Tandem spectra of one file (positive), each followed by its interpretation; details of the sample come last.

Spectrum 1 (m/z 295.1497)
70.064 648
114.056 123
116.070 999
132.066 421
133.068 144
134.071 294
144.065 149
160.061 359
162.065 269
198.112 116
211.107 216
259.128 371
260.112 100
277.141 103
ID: Likely formula C11H22N2O7 ([M+H]+, ion C11H23N2O7+). Likely class: Carboxylic acids and derivatives. Estimated probability 0.99. Eluted at 60.2 min.
Annotated peaks: 260.112: C11H18NO6+; 259.128: C11H19N2O5+; 211.107: C10H15N2O3+; 198.112: C10H16NO3+; 160.061: C6H10NO4+; 144.065: C6H10NO3+; 132.066: C5H10NO3+; 116.070: C5H10NO2+; 70.064: C4H8N+

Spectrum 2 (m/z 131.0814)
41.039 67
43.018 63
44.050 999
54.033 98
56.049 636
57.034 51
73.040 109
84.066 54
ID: Likely formula C5H10N2O2 ([M+H]+, ion C5H11N2O2+). Estimated probability 0.95. Eluted at 60.3 min.
Possible structures for C5H10N2O2 [M+H]+ (probability): 2-imidazolidin-1-ylacetic acid, O=C(O)CN1CCNC1, p=0.27; none of these, p=0.73
Annotated peaks: 73.040: C2H5N2O+; 57.034: C3H5O+; 56.049: C3H6N+; 54.033: C3H4N+; 44.050: C2H6N+; 43.018: C2H3O+; 41.039: C3H5+

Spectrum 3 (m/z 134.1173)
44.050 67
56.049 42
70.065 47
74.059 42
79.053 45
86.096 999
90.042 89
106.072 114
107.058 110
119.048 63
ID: Likely formula C6H15NO2 ([M+H]+, ion C6H16NO2+). Estimated probability 0.91. Eluted at 108.8 min.
Annotated peaks: 86.096: C5H12N+; 74.059: C3H8NO+; 70.065: C4H8N+; 56.049: C3H6N+; 44.050: C2H6N+

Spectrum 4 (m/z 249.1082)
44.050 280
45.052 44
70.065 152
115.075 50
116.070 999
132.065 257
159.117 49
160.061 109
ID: Likely formula C9H16N2O6 ([M+H]+, ion C9H17N2O6+). Likely class: Carboxylic acids and derivatives. Estimated probability 0.95. Eluted at 60.2 min.
Possible structures for C9H16N2O6 [M+H]+ (probability): 2-[2-[bis(carboxymethyl)amino]ethyl-methylamino]acetic acid, CN(CCN(CC(=O)O)CC(=O)O)CC(=O)O, p=0.39; CC(NCCN(CC(=O)O)CC(=O)O)C(=O)O (in silico), p=0.03; none of these, p=0.58
Annotated peaks: 160.061: C6H10NO4+; 132.065: C5H10NO3+; 116.070: C5H10NO2+; 115.075: C6H11O2+; 70.065: C4H8N+; 44.050: C2H6N+

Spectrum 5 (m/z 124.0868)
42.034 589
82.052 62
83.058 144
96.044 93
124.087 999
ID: Best structure, with high confidence: 3,3'-Iminobispropanenitrile, N#CCCNCCC#N (C6H9N3, [M+H]+). Likely class: Organonitrogen compounds. Estimated probability 0.93. Eluted at 91.0 min.
Possible structures for C6H9N3 [M+H]+ (probability): 3,3'-Iminobispropanenitrile, N#CCCNCCC#N, p=0.93; none of these, p=0.07
Annotated peaks: 124.087: C6H10N3+ (precursor); 42.034: C2H4N+

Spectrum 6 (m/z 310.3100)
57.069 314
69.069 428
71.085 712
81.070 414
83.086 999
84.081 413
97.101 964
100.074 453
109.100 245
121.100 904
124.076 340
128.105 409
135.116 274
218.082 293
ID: The ion is C20H40NO+. Estimated probability 0.95. Eluted at 107.8 min.
Annotated peaks: 135.116: C10H15+; 97.101: C7H13+; 84.081: C5H10N+; 83.086: C6H11+; 81.070: C6H9+; 71.085: C5H11+; 69.069: C5H9+

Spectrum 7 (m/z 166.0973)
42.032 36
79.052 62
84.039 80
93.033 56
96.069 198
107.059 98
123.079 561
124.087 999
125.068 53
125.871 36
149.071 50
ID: Likely formula C8H11N3O ([M+H]+, ion C8H12N3O+). Estimated probability 0.93. Eluted at 111.2 min.
Possible structures for C8H11N3O [M+H]+ (probability): CC(=O)Nc1nc(N)ccc1C (in silico), p=0.06; CC(=O)Nc1cc(C)cc(N)n1 (in silico), p=0.05; CC(=O)Nc1ccc(C)c(N)n1 (in silico), p=0.05; none of these, p=0.84
Annotated peaks: 149.071: C8H9N2O+; 124.087: C6H10N3+; 123.079: C6H9N3+•; 93.033: C6H5O+

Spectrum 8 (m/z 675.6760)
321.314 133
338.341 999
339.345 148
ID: The ion is C44H87N2O2+. Estimated probability 0.98. Eluted at 102.1 min.
Annotated peaks: 338.341: C22H44NO+; 321.314: C22H41O+

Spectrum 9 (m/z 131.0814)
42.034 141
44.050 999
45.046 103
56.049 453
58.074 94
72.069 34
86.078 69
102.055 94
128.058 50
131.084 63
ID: Likely formula C5H10N2O2 ([M+H]+, ion C5H11N2O2+). Likely class: Carboxylic acids and derivatives. Estimated probability 0.96. Eluted at 62.5 min.
Possible structures for C5H10N2O2 [M+H]+ (probability): 2-imidazolidin-1-ylacetic acid, O=C(O)CN1CCNC1, p=0.33; none of these, p=0.67
Annotated peaks: 102.055: C4H8NO2+; 56.049: C3H6N+; 44.050: C2H6N+; 42.034: C2H4N+

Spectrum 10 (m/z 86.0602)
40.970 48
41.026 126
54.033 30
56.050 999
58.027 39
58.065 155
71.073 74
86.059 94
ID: Likely formula C4H7NO ([M+H]+, ion C4H8NO+). Estimated probability 0.95. Eluted at 62.3 min.
Annotated peaks: 86.059: C4H8NO+ (precursor); 58.065: C3H8N+; 56.050: C3H6N+

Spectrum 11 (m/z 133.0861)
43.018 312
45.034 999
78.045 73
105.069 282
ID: The ion is C6H13O3+. Possibly formed in the source. Estimated probability 0.96. Eluted at 105.2 min.
Annotated peaks: 45.034: C2H5O+; 43.018: C2H3O+

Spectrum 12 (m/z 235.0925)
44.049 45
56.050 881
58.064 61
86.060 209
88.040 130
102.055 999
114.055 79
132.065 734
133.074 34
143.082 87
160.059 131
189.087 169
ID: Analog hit: EDTA | O=C(O)CN(CCN(CC(=O)O)CC(=O)O)CC(=O)O | [M+H]+ | delta -58.0055 | -C2H2O2. So [M+H]+ of C8H14N2O6. The scaffold is a hypothesis. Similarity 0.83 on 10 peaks. Eluted at 60.5 min.
Annotated peaks: 189.087: C7H13N2O4+; 132.065: C5H10NO3+; 114.055: C5H8NO2+; 102.055: C4H8NO2+; 88.040: C3H6NO2+; 86.060: C4H8NO+; 56.050: C3H6N+; 44.049: C2H6N+

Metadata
Organism or sample type: Homo sapiens
Acquired on: 6545 Q-TOF LC/MS
Dose: 10 uL injection
Study: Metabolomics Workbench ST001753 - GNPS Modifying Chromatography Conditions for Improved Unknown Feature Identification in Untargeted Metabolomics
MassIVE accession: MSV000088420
